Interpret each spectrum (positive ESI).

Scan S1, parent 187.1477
67.0544 7 C5H7+
88.0216 24
105.0697 7 C8H9+
109.1011 7 C8H13+
117.0695 4 C9H9+
119.0854 9 C9H11+
131.0853 19 C10H11+
145.1009 60 C11H13+
159.1166 19 C12H15+
187.1478 100 C14H19+ (precursor)
Call: Ion formula C14H19+; adduct and structure open. Observed at 369 s.

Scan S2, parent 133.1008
67.0545 2
89.0020 12
91.0541 39 C7H7+
92.0574 2
98.0072 7
105.0697 73 C8H9+
106.0728 2
117.0694 2
131.0855 8
133.1010 100 C10H13+ (precursor)
Call: Ion formula C10H13+; adduct and structure open. Observed at 369 s.

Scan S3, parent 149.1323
69.0701 14 C5H9+
79.0543 19 C6H7+
81.0699 26 C6H9+
91.0541 11 C7H7+
93.0698 92 C7H9+
105.0700 11 C8H9+
107.0854 57 C8H11+
121.1010 46 C9H13+
131.0853 7
149.1323 100 C11H17+ (precursor)
Call: Ion formula C11H17+; adduct and structure open. Observed at 371 s.

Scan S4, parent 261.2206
67.0545 16 C5H7+
81.0699 20 C6H9+
93.0698 21 C7H9+
107.0855 19 C8H11+
121.1010 45 C9H13+
135.1166 30 C10H15+
147.1167 18 C11H15+
161.1324 19 C12H17+
243.2103 28 C18H27+
261.2207 100 C18H29O+ (precursor)
Call: Ion formula C18H29O+; adduct and structure open. Observed at 373 s.

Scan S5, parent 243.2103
95.0854 11 C7H11+
121.1009 15 C9H13+
131.0853 11 C10H11+
133.1012 14 C10H13+
135.1167 10 C10H15+
145.1010 14 C11H13+
147.1165 19 C11H15+
161.1323 26 C12H17+
173.1324 13 C13H17+
243.2104 100 C18H27+ (precursor)
Call: Ion formula C18H27+; adduct and structure open. Observed at 374 s.

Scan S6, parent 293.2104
67.0546 27 C5H7+
81.0699 53 C6H9+
95.0491 40 C6H7O+
95.0854 48 C7H11+
107.0853 23 C8H11+
109.1010 31 C8H13+
151.1116 68 C10H15O+
163.1118 18 C11H15O+
275.2007 24 C18H27O2+
293.2097 100 C18H29O3+ (precursor)
Call: Ion formula C18H29O3+; adduct and structure open. Observed at 378 s.

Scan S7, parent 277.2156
67.0545 25 C5H7+
79.0543 30 C6H7+
81.0700 30 C6H9+
93.0698 57 C7H9+
95.0854 26 C7H11+
107.0855 43 C8H11+
121.1010 49 C9H13+
135.1166 46 C10H15+
149.1324 24 C11H17+
277.2156 100 C18H29O2+ (precursor)
Call: Ion formula C18H29O2+; adduct and structure open. Observed at 384 s.

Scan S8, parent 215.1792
105.0695 7 C8H9+
107.0851 10 C8H11+
119.0855 12 C9H11+
131.0852 4 C10H11+
133.1008 7 C10H13+
145.1011 14 C11H13+
151.9378 4
159.1165 33 C12H15+
173.1321 17 C13H17+
215.1792 100 C16H23+ (precursor)
Call: Ion formula C16H23+; adduct and structure open. Observed at 385 s.

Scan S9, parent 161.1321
67.0544 5 C5H7+
69.0700 4 C5H9+
79.0542 5 C6H7+
81.0698 9 C6H9+
91.0542 16 C7H7+
93.0698 7 C7H9+
105.0697 39 C8H9+
119.0854 57 C9H11+
133.1010 33 C10H13+
161.1323 100 C12H17+ (precursor)
Call: Ion formula C12H17+; adduct and structure open. Observed at 387 s.

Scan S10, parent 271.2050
62.0604 46
95.0855 21 C7H11+
121.1011 33 C9H13+
133.1010 19 C10H13+
145.1010 18 C11H13+
147.1169 28 C11H15+
157.1008 53 C12H13+
159.1168 33 C12H15+
253.1948 100 C19H25+
271.2058 67 C19H27O+ (precursor)
Call: Ion formula C19H27O+; adduct and structure open. Likely class: Steroids and steroid derivatives. Observed at 389 s.

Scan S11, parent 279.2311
67.0545 71 C5H7+
69.0701 33 C5H9+
81.0699 97 C6H9+
93.0697 26 C7H9+
95.0854 100 C7H11+
107.0853 27 C8H11+
109.1011 50 C8H13+
121.1010 27 C9H13+
135.1167 25 C10H15+
279.2313 73 C18H31O2+ (precursor)
Call: Ion formula C18H31O2+; adduct and structure open. Likely class: Fatty Acyls. May be an in-source fragment. Observed at 415 s.

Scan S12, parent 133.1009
89.0019 21
90.0007 4
91.0541 29 C7H7+
92.9003 8
98.0070 13
105.0698 58 C8H9+
117.9591 2
118.0776 2
131.0853 7
133.1009 100 C10H13+ (precursor)
Call: Ion formula C10H13+; adduct and structure open. Observed at 416 s.

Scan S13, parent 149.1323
69.0701 10 C5H9+
79.0542 24 C6H7+
81.0699 27 C6H9+
91.0541 11 C7H7+
93.0698 100 C7H9+
105.0697 16 C8H9+
107.0854 48 C8H11+
121.0284 29
121.1009 69 C9H13+
149.1324 90 C11H17+ (precursor)
Call: Ion formula C11H17+; adduct and structure open. Observed at 416 s.

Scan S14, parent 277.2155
67.0545 27 C5H7+
79.0543 28 C6H7+
81.0699 37 C6H9+
93.0697 53 C7H9+
107.0854 30 C8H11+
121.1010 33 C9H13+
135.1167 37 C10H15+
213.0798 28
255.1262 26
277.2160 100 C18H29O2+ (precursor)
Call: Ion formula C18H29O2+; adduct and structure open. Observed at 418 s.

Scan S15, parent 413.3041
95.0854 13 C7H11+
107.0853 8 C8H11+
135.1161 8 C10H15+
147.1168 9 C11H15+
149.1329 8 C11H17+
161.1326 21 C12H17+
201.1635 8 C15H21+
253.1947 34 C19H25+
271.2051 100 C19H27O+
413.3018 9 C27H41O3+ (precursor)
Call: Ion formula C27H41O3+; adduct and structure open. Observed at 419 s.

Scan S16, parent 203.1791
95.0854 43 C7H11+
105.0698 31 C8H9+
107.0854 29 C8H11+
109.1012 26 C8H13+
119.0854 22 C9H11+
121.1010 17 C9H13+
133.1010 29 C10H13+
147.1166 42 C11H15+
161.1324 25 C12H17+
203.1793 100 C15H23+ (precursor)
Call: Ion formula C15H23+; adduct and structure open. Observed at 421 s.

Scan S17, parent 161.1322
55.0547 4 C4H7+
69.0702 4 C5H9+
81.0700 5 C6H9+
91.0541 8 C7H7+
93.0698 5 C7H9+
105.0698 56 C8H9+
119.0854 76 C9H11+
120.0889 3
133.1009 28 C10H13+
161.1324 100 C12H17+ (precursor)
Call: Ion formula C12H17+; adduct and structure open. Observed at 427 s.

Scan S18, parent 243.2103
81.0699 6 C6H9+
88.0755 7
119.0856 9 C9H11+
131.0856 9 C10H11+
133.1011 6 C10H13+
145.1012 12 C11H13+
147.1165 12 C11H15+
173.1318 7 C13H17+
187.1483 12 C14H19+
243.2104 100 C18H27+ (precursor)
Call: Ion formula C18H27+; adduct and structure open. Observed at 429 s.

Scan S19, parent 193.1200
58.0656 18
81.0700 18 C6H9+
95.0854 30 C7H11+
107.0854 15 C8H11+
111.9681 27
119.0853 20 C9H11+
133.1010 20 C10H13+
135.0439 52 C8H7O2+
175.1477 33
193.1220 100 C12H17O2+ (precursor)
Call: Ion formula C12H17O2+; adduct and structure open. Observed at 430 s.

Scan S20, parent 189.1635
81.0699 7 C6H9+
95.0854 20 C7H11+
105.0695 24 C8H9+
107.0853 14 C8H11+
119.0856 33 C9H11+
133.1012 43 C10H13+
147.1166 30 C11H15+
149.0233 20
161.1319 13 C12H17+
189.1634 100 C14H21+ (precursor)
Call: Ion formula C14H21+; adduct and structure open. Observed at 436 s.

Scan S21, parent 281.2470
67.0545 52 C5H7+
69.0701 96 C5H9+
81.0699 95 C6H9+
83.0856 93 C6H11+
95.0854 100 C7H11+
97.1011 67 C7H13+
109.1011 65 C8H13+
121.1010 52 C9H13+
135.1167 53 C10H15+
281.2477 54 C18H33O2+ (precursor)
Call: Ion formula C18H33O2+; adduct and structure open. Likely class: Fatty Acyls. Observed at 446 s.

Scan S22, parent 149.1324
65.0389 8 C5H5+
67.0548 20 C5H7+
79.0548 23 C6H7+
81.0699 42 C6H9+
93.0697 81 C7H9+
105.0704 8 C8H9+
107.0855 66 C8H11+
121.0280 33
121.1011 37 C9H13+
149.1322 100 C11H17+ (precursor)
Call: Ion formula C11H17+; adduct and structure open. Observed at 447 s.

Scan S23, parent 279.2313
67.0545 73 C5H7+
81.0699 100 C6H9+
93.0698 11 C7H9+
95.0854 86 C7H11+
107.0853 10 C8H11+
109.1010 64 C8H13+
121.1009 10 C9H13+
123.1166 40 C9H15+
137.1322 14 C10H17+
279.2314 44 C18H31O2+ (precursor)
Call: Ion formula C18H31O2+; adduct and structure open. Likely class: Fatty Acyls. Observed at 449 s.

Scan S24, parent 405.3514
81.0699 25 C6H9+
95.0854 33 C7H11+
105.0698 13 C8H9+
109.1009 44 C8H13+
121.1012 28 C9H13+
133.1009 14 C10H13+
135.1168 13 C10H15+
187.1484 26 C14H19+
201.1639 27 C15H21+
405.3502 100 C30H45+ (precursor)
Call: Ion formula C30H45+; adduct and structure open. Observed at 457 s.

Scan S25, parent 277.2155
67.0545 17 C5H7+
69.0702 17 C5H9+
79.0543 31 C6H7+
81.0700 20 C6H9+
93.0699 46 C7H9+
95.0854 21 C7H11+
107.0854 31 C8H11+
121.1011 20 C9H13+
135.1167 24 C10H15+
277.2155 100 C18H29O2+ (precursor)
Call: Ion formula C18H29O2+; adduct and structure open. Observed at 457 s.

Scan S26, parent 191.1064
95.0853 17 C7H11+
107.0854 18 C8H11+
109.1012 8 C8H13+
121.1014 23 C9H13+
135.1165 16 C10H15+
149.0231 16
163.1114 10 C11H15O+
167.0549 7
176.0834 8 C11H12O2+•
191.1065 100 C12H15O2+ (precursor)
Call: Ion formula C12H15O2+; adduct and structure open. Observed at 458 s.

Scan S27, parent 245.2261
81.0699 16 C6H9+
93.0698 14 C7H9+
95.0856 24 C7H11+
119.0858 19 C9H11+
121.1010 20 C9H13+
133.1011 30 C10H13+
147.1168 29 C11H15+
161.1321 28 C12H17+
175.1480 19 C13H19+
245.2262 100 C18H29+ (precursor)
Call: Ion formula C18H29+; adduct and structure open. Observed at 460 s.

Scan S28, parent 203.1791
95.0854 40 C7H11+
107.0852 16 C8H11+
109.1011 24 C8H13+
111.9683 18
119.0854 33 C9H11+
121.1011 18 C9H13+
133.1010 34 C10H13+
147.1166 40 C11H15+
161.1324 23 C12H17+
203.1792 100 C15H23+ (precursor)
Call: Ion formula C15H23+; adduct and structure open. Observed at 477 s.

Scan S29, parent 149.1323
67.0546 8 C5H7+
69.0701 11 C5H9+
79.0542 13 C6H7+
81.0700 26 C6H9+
91.0541 3 C7H7+
93.0697 51 C7H9+
107.0854 61 C8H11+
121.0283 12
121.1010 32 C9H13+
149.1324 100 C11H17+ (precursor)
Call: Ion formula C11H17+; adduct and structure open. Observed at 478 s.

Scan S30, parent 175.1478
69.0701 8 C5H9+
81.0701 5 C6H9+
95.0856 8 C7H11+
105.0697 10 C8H9+
119.0854 59 C9H11+
133.1010 37 C10H13+
133.9277 4
147.1167 9 C11H15+
151.9379 13
175.1480 100 C13H19+ (precursor)
Call: Ion formula C13H19+; adduct and structure open. Observed at 484 s.
Chance of each structure for C13H20O [M+H-H2O]+: 2,5,5-trimethyl-1,3,6,7-tetrahydronaphthalen-2-ol, CC1(O)CC=C2C(=CCCC2(C)C)C1 (0.12); CC1=CC2=CC(O)CC(C)(C)C2CC1 (in silico) (0.03); something else (0.85)

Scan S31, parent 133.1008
89.0019 29
90.0006 2
91.0541 22 C7H7+
92.8995 9
98.0072 15
99.0060 2
105.0698 47 C8H9+
117.9595 8
131.0855 6
133.1011 100 C10H13+ (precursor)
Call: Ion formula C10H13+; adduct and structure open. Observed at 484 s.

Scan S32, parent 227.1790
57.0703 3 C4H9+
90.9765 13
109.8665 2
121.1010 2 C9H13+
129.0699 3 C10H9+
143.0850 17 C11H11+
157.1011 14 C12H13+
171.1162 25 C13H15+
185.1325 13 C14H17+
227.1793 100 C17H23+ (precursor)
Call: Ion formula C17H23+; adduct and structure open. Observed at 485 s.

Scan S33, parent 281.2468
55.0546 39 C4H7+
57.0703 100 C4H9+
67.0546 57 C5H7+
69.0702 86 C5H9+
71.0857 41 C5H11+
81.0700 90 C6H9+
83.0857 55 C6H11+
95.0854 85 C7H11+
97.1010 51 C7H13+
109.1012 54 C8H13+
Call: Ion formula C18H33O2+; adduct and structure open. Likely class: Fatty Acyls. Observed at 487 s.
Chance of each structure for C18H34O3 [M+H-H2O]+: 10-Oxooctadecanoic acid, CCCCCCCCC(=O)CCCCCCCCC(=O)O (0.30); FA 18:1+1O, CCCCCCCCC1OC1CCCCCCCC(=O)O (0.03); something else (0.67)

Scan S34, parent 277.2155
67.0545 25 C5H7+
79.0543 25 C6H7+
81.0702 37 C6H9+
93.0699 46 C7H9+
95.0855 20 C7H11+
107.0854 24 C8H11+
121.1009 52 C9H13+
133.1013 13 C10H13+
135.1171 37 C10H15+
277.2151 100 C18H29O2+ (precursor)
Call: Ion formula C18H29O2+; adduct and structure open. Likely class: Fatty Acyls. Observed at 488 s.

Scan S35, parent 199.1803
74.0967 100 C4H12N+
83.0858 4
90.9767 5
91.0540 23 C7H7+
100.0757 32 C5H10NO+
115.9641 6
117.9597 14
135.9700 6
158.1542 13 C9H20NO+
199.1807 36 C11H23N2O+ (precursor)
Call: C11H23N2O+; most likely C11H22N2O as [M+H]+. No structure assigned. Likely class: Organic carbonic acids and derivatives. Observed at 526 s.
Chance of each structure for C11H22N2O [M+H]+: 3-cyclohexyl-1,1-diethylurea, CCN(CC)C(=O)NC1CCCCC1 (0.38); something else (0.62)

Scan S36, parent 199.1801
56.9680 2
72.0446 4 C3H6NO+
74.0966 100 C4H12N+
83.0856 5 C6H11+
91.0541 10 C7H7+
100.0755 27 C5H10NO+
117.9595 10
158.1537 12 C9H20NO+
167.8844 2
199.1800 27 C11H23N2O+ (precursor)
Call: C11H23N2O+; most likely C11H22N2O as [M+H]+. No structure assigned. Likely class: Organic carbonic acids and derivatives. Observed at 557 s.
Chance of each structure for C11H22N2O [M+H]+: 3-cyclohexyl-1,1-diethylurea, CCN(CC)C(=O)NC1CCCCC1 (0.35); something else (0.65)

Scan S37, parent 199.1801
74.0965 100 C4H12N+
100.0755 32 C5H10NO+
115.9639 54
117.9595 28
124.1080 4
133.9742 10
199.1803 27 C11H23N2O+ (precursor)
Call: C11H23N2O+; most likely C11H22N2O as [M+H]+. No structure assigned. Likely class: Organic carbonic acids and derivatives. Observed at 587 s.
Chance of each structure for C11H22N2O [M+H]+: 3-cyclohexyl-1,1-diethylurea, CCN(CC)C(=O)NC1CCCCC1 (0.19); something else (0.81)

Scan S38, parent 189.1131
107.0604 17 C6H7N2+
108.0556 3 C5H6N3+
147.0911 5 C9H11N2+
148.0867 25 C8H10N3+
149.0711 5
149.0824 5 C7H9N4+
162.1029 2 C9H12N3+
172.0867 27 C10H10N3+
173.0812 5 C9H9N4+
189.1140 100 C10H13N4+ (precursor)
Call: Ion formula C10H13N4+; adduct and structure open. Observed at 706 s.

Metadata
Source: Mus musculus
Acquired on: Q Exactive
Sample metadata: strain: C57BL/6N; material: stool; method: C18 reverse phase, positive mode, Q Exactive; extract: methanol-water (1:1); latitude and longitude as deposited: 42.06 N, 87.67 W; sleep: ad libitum; treatment: MV; time: post stress
Study: ONR Primary - Stool
Accession: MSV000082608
